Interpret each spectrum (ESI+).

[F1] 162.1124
162.1120/100 "C7H16NO3+ (precursor)"
103.0388/34 "C4H7O3+ loss of C3H9N"
102.0911/18 "C5H12NO+ loss of C2H4O2"
99.0438/1
98.0602/3
87.0442/1
85.0287/17 "C4H5O2+ acylcarnitine marker"
60.0811/27 "C3H10N+ protonated trimethylamine"
59.0731/2
58.0652/6 "C3H8N+ dimethyliminium"
57.0339/5 "C3H5O+ loss of C4H11NO2"
55.0543/1
Call: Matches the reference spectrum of Carnitine. Formula C7H15NO3, ion [M+H]+, structure C[N+](C)(C)CC(O)CC(=O)[O-]. Retention time: 650 s.

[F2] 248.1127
248.1132/85 "C10H18NO6+ (precursor)"
204.1222/7 "C9H18NO4+ loss of CO2"
189.0390/2
144.1012/12 "C7H14NO2+ from *C(CC(=O)[O-])C[N+](C)(C)C"
103.0388/3
85.0281/100 "C4H5O2+ acylcarnitine marker"
84.0803/7
60.0812/22 "C3H10N+ protonated trimethylamine"
59.0731/4
58.0651/9 "C3H8N+ dimethyliminium"
57.0337/3 "C3H5O+ loss of C7H13NO5"
Call: Neutral formula C10H17NO6 ([M+H]+); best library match Malonylcarnitine, SMILES C[N+](C)(C)CC(CC(=O)[O-])OC(=O)CC(=O)O. Lipid shorthand: CAR 3:1;O2. Retention time: 654 s.

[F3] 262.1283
262.1286/68 "C11H20NO6+ (precursor)"
203.0557/7 "C8H11O6+ loss of C3H9N"
144.1013/4 "C7H14NO2+ loss of C4H6O4"
103.0390/5 "C4H7O3+ loss of C7H13NO3"
101.0239/5 "C4H5O3+ loss of C7H15NO3"
85.0280/100 "C4H5O2+ loss of C7H15NO4"
84.0803/3
73.0285/4 "C3H5O2+ loss of C8H15NO4"
60.0811/15 "C3H10N+"
57.0338/5 "C3H5O+"
55.0179/3
Call: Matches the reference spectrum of CAR 4:1;O2: C11H19NO6, ion [M+H]+. Retention time: 655 s.

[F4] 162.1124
162.1120/100 "C7H16NO3+ (precursor)"
160.1334/1
156.1020/1
146.1173/1
145.1057/1
144.9815/1
144.1015/6
139.1233/1
129.0544/1
124.0868/1
121.9655/3
114.0658/1
111.1165/1
103.0388/11 "C4H7O3+ loss of C3H9N"
102.0910/6 "C5H12NO+ loss of C2H4O2"
85.0286/6 "C4H5O2+ loss of C3H11NO"
74.0965/10
72.0811/1
60.0811/10 "C3H10N+ loss of C4H6O3"
59.0731/1
58.0655/2 "C3H8N+ loss of C4H8O3"
57.0337/1 "C3H5O+ loss of C4H11NO2"
Call: [M+H]+ of C7H15NO3. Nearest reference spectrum Carnitine, C[N+](C)(C)CC(O)CC(=O)[O-]; the fit is partial, so an isomer is as likely. Retention time: 677 s.

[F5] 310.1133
292.1065/10
274.0914/66 "C11H16NO7+ loss of 2 H2O"
256.0806/8
232.0798/12
215.0564/8
214.0727/12
197.0452/39 "C9H9O5+ loss of C2H11NO4"
196.0598/8 "C9H10NO4+ loss of C2H10O5"
179.0340/12 "C9H7O4+ loss of C2H13NO5"
172.0602/12 "C7H10NO4+ loss of C4H10O5"
167.0332/56 "C8H7O4+ loss of C3H13NO5"
151.0396/8 "C8H7O3+ loss of C3H13NO6"
136.0394/20
132.0451/9 "C8H6NO+ loss of C3H14O8"
130.0503/10 "C5H8NO3+ loss of C6H12O6"
123.0445/8 "C7H7O2+ loss of C4H13NO7"
121.0281/100 "C7H5O2+ loss of C4H15NO7"
120.0441/11 "C7H6NO+ loss of C4H14O8"
112.0398/11 "C5H6NO2+ loss of C6H14O7"
110.0598/11 "C6H8NO+"
96.0444/25 "C5H6NO+"
84.0445/21 "C4H6NO+"
80.0492/12 "C5H6N+"
68.0497/18 "C4H6N+"
65.0387/10 "C5H5+"
60.0444/23 "C2H6NO+"
56.0498/9 "C3H6N+"
53.0389/9
Call: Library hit: N-acetylneuraminate; C11H19NO9; [M+H]+; OC(=O)C1(O)CC(O)C(NC(C)=O)C(C(O)C(O)CO)O1. Could also be Aceneuramic acid (CC(=O)NC(C(O)CC(=O)C(=O)O)C(O)C(O)C(O)CO). Retention time: 681 s.

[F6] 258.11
258.1115/21 "C8H21NO6P+ (precursor)"
213.0981/33
212.0960/13
184.0730/10 "C5H15NO4P+ loss of C3H6O2"
172.8507/2
125.0003/34 "C2H6O4P+ loss of C6H15NO2"
124.0134/2
123.0108/3
104.1073/100 "C5H14NO+ loss of C3H7O5P"
98.9838/23 "H4O4P+ loss of C8H17NO2"
86.0966/27 "C5H12N+ loss of C3H9O6P"
85.0286/2
82.0653/3
72.0805/5
71.0731/18
60.0810/16 "C3H10N+ loss of C5H11O6P"
58.0655/7 "C3H8N+"
56.0498/2 "C3H6N+"
Call: Glycero-3-phosphocholine, C8H20NO6P, [M+H]+, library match (level 2). SMILES C[N+](C)(C)CCOP(=O)([O-])OCC(O)CO. Retention time: 696 s.

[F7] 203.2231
203.2231/28 "C10H27N4+ (precursor)"
199.1689/4
170.0927/5
130.0869/3
129.1392/85 "C7H17N2+ from *CCCCNCCCN"
128.9530/3
123.9650/3
121.9663/5
114.0670/3
112.1118/100
84.0810/99 "C5H10N+ loss of C5H17N3"
74.0965/24
72.0811/10 "C4H10N+ loss of C6H17N3"
70.0650/5 "C4H8N+ loss of C6H19N3"
58.0656/19 "C3H8N+ loss of C7H19N3"
Call: Level 2: Spermine | C10H26N4 | [M+H]+ | NCCCNCCCCNCCCN. Retention time: 702 s.

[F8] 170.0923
170.0925/23 "C7H12N3O2+ (precursor)"
129.0655/9
128.9530/8
124.0867/100 "C6H10N3+ loss of CH2O2"
109.0763/17 "C6H9N2+ loss of CH3NO2"
97.0757/7 "C5H9N2+ loss of C2H3NO2"
96.0684/19
95.0602/4 "C5H7N2+ loss of C2H5NO2"
83.0601/43 "C4H7N2+ loss of C3H5NO2"
81.0448/12 "C4H5N2+ loss of C3H7NO2"
68.0498/5 "C4H6N+ loss of C3H6N2O2"
56.0499/13 "C3H6N+ loss of C4H6N2O2"
Call: Neutral formula C7H11N3O2 ([M+H]+); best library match 3-methylhistidine, SMILES Cn1cncc1CC(N)C(=O)O. Could also be alpha-Methylhistidine (CC(N)(Cc1c[nH]cn1)C(=O)O). Retention time: 737 s.

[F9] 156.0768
156.0760/15 "C6H10N3O2+ (precursor)"
113.1069/5
110.0708/100 "C5H8N3+ histidine immonium"
95.0603/9 "C5H7N2+ loss of CH3NO2"
93.0446/16 "C5H5N2+ loss of CH5NO2"
83.0601/25 "C4H7N2+ from *Cc1cnc[nH]1"
82.0527/9
81.0448/4 "C4H5N2+ from *Cc1cnc[nH]1"
56.0500/5 "C3H6N+ loss of C3H4N2O2"
Call: Putatively histidine (C6H9N3O2, [M+H]+): NC(Cc1cnc[nH]1)C(=O)O. Retention time: 748 s.

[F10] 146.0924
146.0923/100 "C5H12N3O2+ (precursor)"
129.0656/2 "C5H9N2O2+ loss of NH3"
128.0821/12 "C5H10N3O+ loss of H2O"
111.0554/9 "C5H7N2O+ loss of H2O + NH3"
104.0706/15 "C4H10NO2+ loss of CH2N2"
87.0443/87 "C4H7O2+ from *CCCC(=O)O"
86.0598/86 "C4H8NO+ loss of CH4N2O"
83.0601/3 "C4H7N2+ loss of CH5NO2"
69.0338/15 "C4H5O+ loss of CH7N3O"
62.9289/3
60.0560/13
Call: Putatively 4-guanidinobutanoic acid (C5H11N3O2, [M+H]+): N=C(N)NCCCC(=O)O. Retention time: 750 s.

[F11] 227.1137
227.1141/14 "C9H15N4O3+ (precursor)"
210.0868/19 "C9H12N3O3+ loss of NH3"
181.1082/10 "C8H13N4O+ loss of CH2O2"
164.0817/5 "C8H10N3O+ loss of CH5NO2"
156.0761/26 "C6H10N3O2+ from *NC(Cc1c[nH]cn1)C(=O)O"
128.9530/3
110.0708/100 "C5H8N3+ histidine immonium"
95.0602/11 "C5H7N2+ loss of C4H8N2O3"
93.0446/14 "C5H5N2+ loss of C4H10N2O3"
83.0601/21 "C4H7N2+ from *Cc1c[nH]cn1"
68.0497/3 "C4H6N+ loss of C5H9N3O3"
Call: [M+H]+, C9H14N4O3, NCCC(=O)NC(Cc1c[nH]cn1)C(=O)O, Carnosine [level 2]. Retention time: 750 s.

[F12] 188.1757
188.1767/100 "C9H22N3O+ (precursor)"
178.8139/2
171.1497/46 "C9H19N2O+ loss of NH3"
131.1174/3 "C6H15N2O+ from *NCCCCN=C(C)O"
123.9650/14
114.0913/38 "C6H12NO+ from *CCCCN=C(C)O"
112.1121/16 "C7H14N+ loss of C2H8N2O"
84.0805/27 "C5H10N+ loss of C4H12N2O"
72.0807/31 "C4H10N+ loss of C5H12N2O"
72.0445/3 "C3H6NO+ loss of C6H16N2"
64.9275/16
60.0444/2 "C2H6NO+ loss of C7H16N2"
58.0654/27 "C3H8N+ loss of C6H14N2O"
52.0079/2
Call: N8-Acetylspermidine, C9H21N3O, [M+H]+, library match (level 2). SMILES CC(O)=NCCCCNCCCN. Retention time: 792 s.

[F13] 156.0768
156.0761/14 "C6H10N3O2+ (precursor)"
113.1071/18
110.0709/100 "C5H8N3+ histidine immonium"
96.0801/4
95.0603/10 "C5H7N2+ loss of CH3NO2"
93.0447/19 "C5H5N2+ loss of CH5NO2"
83.0602/28 "C4H7N2+ from *Cc1cnc[nH]1"
82.0528/9
81.0448/5 "C4H5N2+ from *Cc1cnc[nH]1"
70.0651/7
56.0500/6 "C3H6N+ loss of C3H4N2O2"
Call: Neutral formula C6H9N3O2 ([M+H]+); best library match histidine, SMILES n1c[nH]c(CC(N)C(=O)O)c1. Isomers are not excluded. Retention time: 813 s.

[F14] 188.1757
188.1762/100 "C9H22N3O+ (precursor)"
171.1496/40 "C9H19N2O+ loss of NH3"
123.9650/9
114.0911/36 "C6H12NO+ from *CCCCN=C(C)O"
112.8508/5
112.1119/19 "C7H14N+ loss of C2H8N2O"
101.0705/4
99.9835/4
90.9919/4
84.0811/27 "C5H10N+ loss of C4H12N2O"
72.0806/26 "C4H10N+ loss of C5H12N2O"
64.9275/7
58.0656/22 "C3H8N+ loss of C6H14N2O"
55.0548/4 "C4H7+ loss of C5H15N3O"
50.0454/3
Call: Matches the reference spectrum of N8-Acetylspermidine. Formula C9H21N3O, ion [M+H]+, structure CC(O)=NCCCCNCCCN. Retention time: 888 s.

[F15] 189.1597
189.1600/39 "C9H21N2O2+ (precursor)"
130.0869/32 "C6H12NO2+ loss of C3H9N"
85.0651/2 "C5H9O+ loss of C4H12N2O"
84.0805/100 "C5H10N+ loss of C4H11NO2"
67.0545/7 "C5H7+ loss of C4H14N2O2"
60.0812/18 "C3H10N+ protonated trimethylamine"
56.0499/6 "C3H6N+ loss of C6H15NO2"
Call: Neutral formula C9H20N2O2 ([M+H]+); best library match Nepsilon,nepsilon,nepsilon-trimethyllysine, SMILES C[N+](C)(C)CCCCC(N)C(=O)[O-]. Retention time: 970 s.

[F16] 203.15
203.1493/64 "C8H19N4O2+ (precursor)"
172.1074/10 "C7H14N3O2+ loss of CH5N"
158.1285/11 "C7H16N3O+ loss of CH3NO"
133.0975/6 "C5H13N2O2+ loss of C3H6N2"
129.1380/50
128.9530/4
116.0700/22 "C5H10NO2+ loss of C3H9N3"
115.0869/6 "C5H11N2O+ loss of C3H8N2O"
112.1119/58
88.0865/12 "C3H10N3+ loss of C5H9NO2"
84.0804/52
72.0806/10 "C4H10N+ loss of C4H9N3O2"
71.0602/33 "C3H7N2+ loss of C5H12N2O2"
70.0651/100 "C4H8N+ loss of C4H11N3O2"
58.0653/10
Call: Level 3: C8H18N4O2 | [M+H]+ | Symmetric dimethylarginine or isomer | C(N)(CCCNC(=NC)NC)C(=O)O Could also be N,N-dimethylarginine (CN(C)C(=N)NCCCC(N)C(=O)O). Retention time: 1009 s.

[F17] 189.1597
189.1593/40 "C9H21N2O2+ (precursor)"
150.9500/2
130.0866/39 "C6H12NO2+ loss of C3H9N"
107.0605/3
100.9415/2
84.0810/100 "C5H10N+ loss of C4H11NO2"
67.0545/8 "C5H7+ loss of C4H14N2O2"
66.0341/3
62.9820/2
60.0810/21 "C3H10N+ protonated trimethylamine"
56.0498/8 "C3H6N+ loss of C6H15NO2"
Call: [M+H]+, C9H20N2O2, C[N+](C)(C)CCCCC(N)C(=O)[O-], Nepsilon,nepsilon,nepsilon-trimethyllysine [level 2]. Retention time: 1018 s.

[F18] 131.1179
131.1172/13 "C6H15N2O+ (precursor)"
114.0911/99 "C6H12NO+ loss of NH3"
111.1165/2
104.1075/8
87.0920/4
74.0965/29
72.0806/100 "C4H10N+ from *CCCCN"
72.0445/16 "C3H6NO+ loss of C3H9N"
70.0650/3
62.9294/2
60.0448/4 "C2H6NO+ loss of C4H9N"
55.0543/3 "C4H7+ loss of C2H8N2O"
Call: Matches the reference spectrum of N-acetylputrescine. Formula C6H14N2O, ion [M+H]+, structure C(CCCN)NC(C)=O. Retention time: 1021 s.

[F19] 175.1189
175.1187/35 "C6H15N4O2+ (precursor)"
158.0928/5 "C6H12N3O2+ loss of NH3"
130.0969/7 "C5H12N3O+ loss of CH3NO"
116.0700/16 "C5H10NO2+ from *CCCC(N)C(=O)O"
72.0805/3 "C4H10N+ loss of C2H5N3O2"
71.0492/3 "C4H7O+ loss of C2H8N4O"
70.0651/100 "C4H8N+ loss of C2H7N3O2"
60.0560/21
Call: Putatively Arginine (C6H14N4O2, [M+H]+): N=C(N)NCCCC(N)C(=O)O. Retention time: 1156 s.

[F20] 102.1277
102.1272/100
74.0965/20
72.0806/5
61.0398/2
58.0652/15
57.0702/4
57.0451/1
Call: No annotation. Retention time: 1264 s.

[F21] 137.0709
137.0717/100 "C7H9N2O+ (precursor)"
110.0599/12 "C6H8NO+ loss of HCN"
108.0444/1 "C6H6NO+ loss of CH3N"
96.0444/7 "C5H6NO+ loss of C2H3N"
94.0651/36 "C6H8N+ loss of HNCO"
93.0574/3
92.0498/2 "C6H6N+ loss of CH3NO"
80.0492/1 "C5H6N+ loss of C2H3NO"
79.0419/1
78.0339/1 "C5H4N+ loss of C2H5NO"
67.0540/2 "C5H7+ loss of C2H2N2O"
65.0387/2 "C5H5+ loss of C2H4N2O"
53.0390/3 "C4H5+ loss of C3H4N2O"
Call: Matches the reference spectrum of 1-Methylnicotinamide. Formula C7H9N2O, ion [M]+, structure O=C(N)c1ccc[n+](C)c1. Retention time: 1305 s.

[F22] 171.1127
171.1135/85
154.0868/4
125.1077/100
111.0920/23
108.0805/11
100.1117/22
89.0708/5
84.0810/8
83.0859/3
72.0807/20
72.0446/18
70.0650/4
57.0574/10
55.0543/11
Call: Unknown. Retention time: 1312 s.

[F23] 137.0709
137.0716/100 "C7H9N2O+ (precursor)"
128.9529/1
114.0658/3
113.1081/1
111.1165/2
110.0598/12 "C6H8NO+ loss of HCN"
108.0443/2 "C6H6NO+ loss of CH3N"
96.0447/7 "C5H6NO+ loss of C2H3N"
94.0651/32 "C6H8N+ loss of HNCO"
93.0573/2
92.0497/2 "C6H6N+ loss of CH3NO"
80.0491/1 "C5H6N+ loss of C2H3NO"
79.0418/1
78.0338/2 "C5H4N+ loss of C2H5NO"
74.0966/11
72.0811/1
67.0539/2 "C5H7+ loss of C2H2N2O"
65.0387/2 "C5H5+ loss of C2H4N2O"
53.0389/3 "C4H5+ loss of C3H4N2O"
Call: Level 2: 1-Methylnicotinamide | C7H9N2O | [M]+ | c1c(C(N)=O)ccc[n+]1C Regioisomers cannot be ruled out by MS2. Retention time: 1335 s.

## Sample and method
Source: Homo sapiens
Instrument: Q Exactive
Study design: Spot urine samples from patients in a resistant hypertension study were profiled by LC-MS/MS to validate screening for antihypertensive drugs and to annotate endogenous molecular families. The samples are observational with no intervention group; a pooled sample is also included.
Extract: chloroform/methanol/water (1:3:1)
Method: pHILIC, Q Exactive, positive mode MS/MS
Smoking: ExSmoker
Material: urine
Clinical group: resistant hypertension patients
Title: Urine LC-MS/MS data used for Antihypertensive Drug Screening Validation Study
